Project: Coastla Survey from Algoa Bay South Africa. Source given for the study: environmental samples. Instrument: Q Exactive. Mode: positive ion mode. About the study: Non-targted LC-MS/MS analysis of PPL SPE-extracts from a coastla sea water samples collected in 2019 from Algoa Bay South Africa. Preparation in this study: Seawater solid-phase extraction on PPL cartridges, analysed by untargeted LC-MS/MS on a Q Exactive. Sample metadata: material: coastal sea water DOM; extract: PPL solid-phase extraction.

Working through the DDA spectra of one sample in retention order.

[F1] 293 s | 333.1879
    163.072|100
    165.088|6
    177.088|10
    195.099|12 = C6H15N2O5+
    207.098|4 = C7H15N2O5+
    225.109|34
    239.124|9 = C9H15N6O2+
Result: Likely formula C12H24N6O5 ([M+H]+, ion C12H25N6O5+).
Candidates for C12H24N6O5 [M+H]+, with the chance of each: 0.47 COCN(COC)c1nc(NCO)nc(N(COC)COC)n1; 0.30 COCNc1nc(N(CO)COC)nc(N(COC)COC)n1; 0.23 other

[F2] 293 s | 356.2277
    87.045|5 = C4H7O2+
    89.060|16 = C4H9O2+
    103.039|5 = C4H7O3+
    103.076|7 = C5H11O2+
    117.055|100 = C5H9O3+
    131.070|72 = C6H11O3+
    133.086|10 = C6H13O3+
    147.101|6 = C7H15O3+
    161.081|5 = C7H13O4+
    175.096|7 = C8H15O4+
    321.132|4
    339.201|6 = C15H31O8+
Result: Likely formula C15H30O8 ([M+NH4]+, ion C15H34NO8+). Class: Carboxylic acids and derivatives.
Candidates for C15H30O8 [M+NH4]+, with the chance of each: 0.11 COCCOCCOCCOCCOCCOCCC(=O)OC; 0.03 CCOC(=O)COCCOCCOCCOCCOCCOC; 0.86 other

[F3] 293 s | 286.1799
    88.076|4 = C4H10NO+
    91.055|100 = C7H7+
    178.123|24 = C11H16NO+
    181.101|15 = C14H13+
    194.117|9 = C11H16NO2+
    286.180|55 = C18H24NO2+ precursor
Result: Likely formula C18H23NO2 ([M+H]+, ion C18H24NO2+).
Candidates for C18H23NO2 [M+H]+, with the chance of each: 0.18 2-[benzyl(2-phenylmethoxyethyl)amino]ethanol, OCCN(CCOCc1ccccc1)Cc1ccccc1; 0.82 other

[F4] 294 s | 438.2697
    86.061|3 = C4H8NO+
    100.076|2 = C5H10NO+
    117.055|11 = C5H9O3+
    146.081|7 = C6H12NO3+
    160.097|36 = C7H14NO3+
    172.097|3 = C8H14NO3+
    186.112|4 = C9H16NO3+
    190.107|2 = C8H16NO4+
    202.107|3 = C9H16NO4+
    204.123|2 = C9H18NO4+
    220.117|1 = C9H18NO5+
    348.238|2 = C17H34NO6+
    420.259|7 = C20H38NO8+
    438.270|100 = C20H40NO9+ precursor
Result: Precursor ion composition C20H40NO9+; no structure assigned.

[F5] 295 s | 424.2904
    84.081|6 = C5H10N+
    102.092|33 = C5H12NO+
    103.076|3 = C5H11O2+
    120.102|2 = C5H14NO2+
    131.070|9 = C6H11O3+
    160.133|6 = C8H18NO2+
    178.144|2 = C8H20NO3+
    182.190|2 = C12H24N+
    218.102|2 = C9H16NO5+
    236.185|2 = C11H26NO4+
    352.269|21 = C17H38NO6+
    389.160|2
    407.174|2
    424.291|100 = C20H42NO8+ precursor
Result: The ion is best explained as C20H42NO8+.

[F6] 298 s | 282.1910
    91.039|26 = C3H7O3+
    117.055|7 = C5H9O3+
    117.091|19 = C6H13O2+
    131.070|100 = C6H11O3+
    145.086|9 = C7H13O3+
    149.081|27 = C6H13O4+
    265.165|29 = C12H25O6+
Result: Likely formula C12H24O6 ([M+NH4]+, ion C12H28NO6+).

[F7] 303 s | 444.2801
    87.045|18 = C4H7O2+
    89.060|73 = C4H9O2+
    101.060|8 = C5H9O2+
    103.039|92 = C4H7O3+
    103.076|17 = C5H11O2+
    117.055|100 = C5H9O3+
    127.075|12 = C7H11O2+
    131.070|20 = C6H11O3+
    133.086|43 = C6H13O3+
    147.065|10 = C6H11O4+
    147.102|14 = C7H15O3+
    161.081|9 = C7H13O4+
    177.112|12 = C8H17O4+
    427.253|6 = C19H39O10+
Result: Likely formula C19H38O10 ([M+NH4]+, ion C19H42NO10+).

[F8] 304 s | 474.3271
    87.045|13 = C4H7O2+
    89.060|100 = C4H9O2+
    101.060|8 = C5H9O2+
    103.076|20 = C5H11O2+
    117.055|31 = C5H9O3+
    131.070|8 = C6H11O3+
    133.086|62 = C6H13O3+
    147.102|17 = C7H15O3+
    177.112|13 = C8H17O4+
    191.128|7 = C9H19O4+
    317.113|5
    331.128|5
    457.302|5 = C21H45O10+
Result: Likely formula C21H44O10 ([M+NH4]+, ion C21H48NO10+). Class: Organooxygen compounds.
Candidates for C21H44O10 [M+NH4]+, with the chance of each: 0.12 CCOCCOCCOCCOCCOCCOCCOCCOCCOCCOC; 0.88 other

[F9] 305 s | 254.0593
    92.050|16 = C6H6N+
    93.058|15 = C6H7N+•
    99.056|16 = C4H7N2O+
    108.045|47 = C6H6NO+
    110.060|6 = C6H8NO+
    146.071|5 = C8H8N3+
    147.079|17 = C8H9N3+•
    148.087|4 = C8H10N3+
    156.011|100 = C6H6NO2S+
    160.087|16 = C9H10N3+
    188.082|15 = C10H10N3O+
    190.097|4 = C10H12N3O+
    222.112|5
    254.059|59 = C10H12N3O3S+ precursor
Result: Likely formula C10H11N3O3S ([M+H]+, ion C10H12N3O3S+). Class: Benzene and substituted derivatives.

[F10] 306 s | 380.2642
    84.081|5 = C5H10N+
    87.045|7 = C4H7O2+
    102.092|34 = C5H12NO+
    120.102|2 = C5H14NO2+
    145.086|11 = C7H13O3+
    160.133|6 = C8H18NO2+
    178.144|1 = C8H20NO3+
    345.133|1
    362.253|1 = C18H36NO6+
    380.264|100 = C18H38NO7+ precursor
Result: Ion formula probably C18H38NO7+.

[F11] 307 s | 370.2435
    89.060|14 = C4H9O2+
    101.060|4 = C5H9O2+
    103.039|28 = C4H7O3+
    103.076|10 = C5H11O2+
    117.055|100 = C5H9O3+
    131.070|40 = C6H11O3+
    133.086|6 = C6H13O3+
    147.102|5 = C7H15O3+
    161.081|6 = C7H13O4+
    221.107|5
    335.148|7
    353.216|4
Result: Likely formula C16H32O8 ([M+NH4]+, ion C16H36NO8+).

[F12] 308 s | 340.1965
    103.076|14 = C5H11O2+
    117.055|21 = C5H9O3+
    131.070|100 = C6H11O3+
    305.137|5
    322.141|4
Result: Likely formula C14H26O8 ([M+NH4]+, ion C14H30NO8+).

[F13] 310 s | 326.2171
    87.045|7 = C4H7O2+
    89.060|5 = C4H9O2+
    103.076|7 = C5H11O2+
    116.071|10
    117.055|32 = C5H9O3+
    117.091|6 = C6H13O2+
    131.070|100 = C6H11O3+
    141.091|16 = C8H13O2+
    142.086|6
    145.086|15 = C7H13O3+
    160.097|25 = C7H14NO3+
    175.097|4 = C8H15O4+
    291.123|4
    309.192|8 = C14H29O7+
Result: Ion formula C14H32NO7+; adduct and structure open.

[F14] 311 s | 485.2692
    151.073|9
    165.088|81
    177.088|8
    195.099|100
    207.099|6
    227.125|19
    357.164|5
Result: No annotation.

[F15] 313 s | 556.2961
    86.061|4 = C4H8NO+
    117.055|20 = C5H9O3+
    146.081|9 = C6H12NO3+
    160.097|84 = C7H14NO3+
    172.097|4 = C8H14NO3+
    186.112|4 = C9H16NO3+
    204.123|4 = C9H18NO4+
    306.155|6 = C13H24NO7+
    350.181|8 = C15H28NO8+
    394.205|5
    408.223|4 = C18H34NO9+
    466.264|3 = C21H40NO10+
    484.275|6 = C21H42NO11+
    556.297|100 = C24H46NO13+ precursor
Result: The ion is best explained as C24H46NO13+.

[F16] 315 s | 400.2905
    75.045|16 = C3H7O2+
    89.060|67 = C4H9O2+
    103.076|39 = C5H11O2+
    115.076|19 = C6H11O2+
    117.055|100 = C5H9O3+
    117.091|36 = C6H13O2+
    131.070|75 = C6H11O3+
    133.086|62 = C6H13O3+
    147.102|23 = C7H15O3+
    175.133|11 = C9H19O3+
    191.128|17 = C9H19O4+
    347.148|13
    365.159|18
    383.265|23 = C18H39O8+
Result: Likely formula C18H38O8 ([M+NH4]+, ion C18H42NO8+).

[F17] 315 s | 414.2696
    87.045|5 = C4H7O2+
    89.060|23 = C4H9O2+
    101.060|6 = C5H9O2+
    103.039|18 = C4H7O3+
    103.076|9 = C5H11O2+
    117.055|100 = C5H9O3+
    131.070|49 = C6H11O3+
    133.086|12 = C6H13O3+
    147.102|7 = C7H15O3+
    161.081|5 = C7H13O4+
    175.097|5 = C8H15O4+
    221.107|20
    366.181|4
Result: Likely formula C18H36O9 ([M+NH4]+, ion C18H40NO9+).
Candidates for C18H36O9 [M+NH4]+, with the chance of each: 0.19 COC(=O)COCCOCCOCCOCCOCCOCCOC(C)C; 0.08 CCOCCOCCOCCOCCOCCOCCOCCC(=O)OC; 0.73 other

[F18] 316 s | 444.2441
    89.060|12 = C4H9O2+
    117.055|100 = C5H9O3+
    131.070|28 = C6H11O3+
    133.086|7 = C6H13O3+
    161.081|10 = C7H13O4+
Result: Likely formula C18H34O11 ([M+NH4]+, ion C18H38NO11+).
Candidates for C18H34O11 [M+NH4]+, with the chance of each: 0.49 COC(=O)COCCOCCOCCOCCOCCOCCOCC(=O)OC; 0.15 O=C(O)CCOCCOCCOCCOCCOCCOCCOCCC(=O)O; 0.04 COC(=O)CCOCCOCCOCCOCCOCCOCCOCC(=O)O; 0.32 other

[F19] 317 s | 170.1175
    82.066|6 = C5H8N+
    85.065|27 = C5H9O+
    93.070|9 = C7H9+
    95.086|46 = C7H11+
    96.045|7 = C5H6NO+
    96.081|5 = C6H10N+
    97.065|11 = C6H9O+
    110.060|67 = C6H8NO+
    110.097|27 = C7H12N+
    113.096|10 = C7H13O+
    127.112|19 = C8H15O+
    138.091|100 = C8H12NO+
    140.107|49 = C8H14NO+
    170.117|79 = C9H16NO2+ precursor
Result: Ion formula C9H16NO2+; adduct and structure open.

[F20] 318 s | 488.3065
    87.045|19 = C4H7O2+
    89.060|81 = C4H9O2+
    101.060|100 = C5H9O2+
    103.039|41 = C4H7O3+
    113.060|17 = C6H9O2+
    117.055|27 = C5H9O3+
    131.070|10 = C6H11O3+
    133.086|52 = C6H13O3+
    147.065|5 = C6H11O4+
    177.112|14 = C8H17O4+
    439.254|9 = C20H39O10+
Result: Likely formula C21H42O11 ([M+NH4]+, ion C21H46NO11+).

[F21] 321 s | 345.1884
    273.132|22 = C11H22NaO6+
    273.168|69 = C12H26NaO5+
    345.189|100 = C15H30NaO7+ precursor
Result: Likely formula C15H30O7 ([M+Na]+, ion C15H30NaO7+).
Candidates for C15H30O7 [M+Na]+, with the chance of each: 0.10 CCCCOCCOCCOCCOCCOCCC(=O)O; 0.10 CC(O)COC(C)COC(C)COC(C)COCCC(=O)O; 0.07 CC(O)COC(C)COC(C)COC(C)COC(C)C(=O)O (in silico); 0.73 other

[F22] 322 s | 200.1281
    83.086|18 = C6H11+
    126.091|100 = C7H12NO+
    200.128|44 = C10H18NO3+ precursor
Result: Likely formula C10H17NO3 ([M+H]+, ion C10H18NO3+).

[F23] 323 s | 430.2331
    117.055|8 = C5H9O3+
    126.091|5 = C7H12NO+
    255.113|21 = C15H15N2O2+
    273.123|9 = C15H17N2O3+
    287.139|100 = C16H19N2O3+
    288.123|6 = C16H18NO4+
    412.223|11 = C23H30N3O4+
    430.234|22 = C23H32N3O5+ precursor
Result: Ion formula C23H32N3O5+; adduct and structure open.

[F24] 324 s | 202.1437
    82.066|6 = C5H8N+
    83.086|4 = C6H11+
    95.086|5 = C7H11+
    96.045|6 = C5H6NO+
    96.081|5 = C6H10N+
    110.060|15 = C6H8NO+
    110.097|47 = C7H12N+
    138.091|100 = C8H12NO+
    140.107|14 = C8H14NO+
    170.118|58 = C9H16NO2+
Result: Likely formula C10H19NO3 ([M+H]+, ion C10H20NO3+).

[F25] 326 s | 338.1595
    88.076|6 = C4H10NO+
    97.065|6 = C6H9O+
    102.055|38 = C4H8NO2+
    115.076|26 = C6H11O2+
    116.071|49 = C5H10NO2+
    131.070|29 = C6H11O3+
    132.066|13 = C5H10NO3+
    135.080|7 = C9H11O+
    160.060|17 = C6H10NO4+
    173.096|9 = C12H13O+
    204.087|100 = C8H14NO5+
    278.139|5 = C15H20NO4+
    292.154|13 = C16H22NO4+
    338.158|14 = C17H24NO6+ precursor
Result: Likely formula C17H23NO6 ([M+H]+, ion C17H24NO6+). Class: Carboxylic acids and derivatives.

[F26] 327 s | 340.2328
    103.076|12 = C5H11O2+
    117.055|8 = C5H9O3+
    117.091|15 = C6H13O2+
    131.070|100 = C6H11O3+
    175.133|5 = C9H19O3+
    323.206|8 = C15H31O7+
Result: Likely formula C15H30O7 ([M+NH4]+, ion C15H34NO7+).
Candidates for C15H30O7 [M+NH4]+, with the chance of each: 0.16 CC(O)COC(C)COC(C)COC(C)COC(C)C(=O)O (in silico); 0.84 other

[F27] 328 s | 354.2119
    103.076|12 = C5H11O2+
    117.091|11 = C6H13O2+
    131.070|100 = C6H11O3+
Result: Likely formula C15H28O8 ([M+NH4]+, ion C15H32NO8+).

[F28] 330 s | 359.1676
    215.125|17 = C9H20NaO4+
    287.146|79 = C12H24NaO6+
    359.167|100 = C15H28NaO8+ precursor
Result: Ion formula C15H28NaO8+; adduct and structure open.

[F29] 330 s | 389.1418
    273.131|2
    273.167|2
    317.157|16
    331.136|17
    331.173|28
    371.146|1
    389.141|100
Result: Unassigned.

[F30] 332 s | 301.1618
    163.073|100 = C6H7N6+
    165.088|7 = C6H9N6+
    177.088|12
    195.099|9 = C7H11N6O+
    225.109|6 = C8H13N6O2+
    225.125|6
    239.125|5 = C9H15N6O2+
    301.162|25 = C11H21N6O4+ precursor
Result: Likely formula C11H20N6O4 ([M+H]+, ion C11H21N6O4+).
Candidates, with the chance of each: 0.18 COCNc1nc(N(CO)COC)nc(N(CO)COC)n1 as [M+H-H2O]+; 0.07 COCNc1nc(NC(C)=O)nc(N(COC)COC)n1 as [M+H]+; 0.06 COCN(CO)c1nc(NCO)nc(N(COC)COC)n1 as [M+H-H2O]+; 0.04 COCNc1nc(N(C)COC)nc(N(C=O)COC)n1 as [M+H]+; 0.65 other
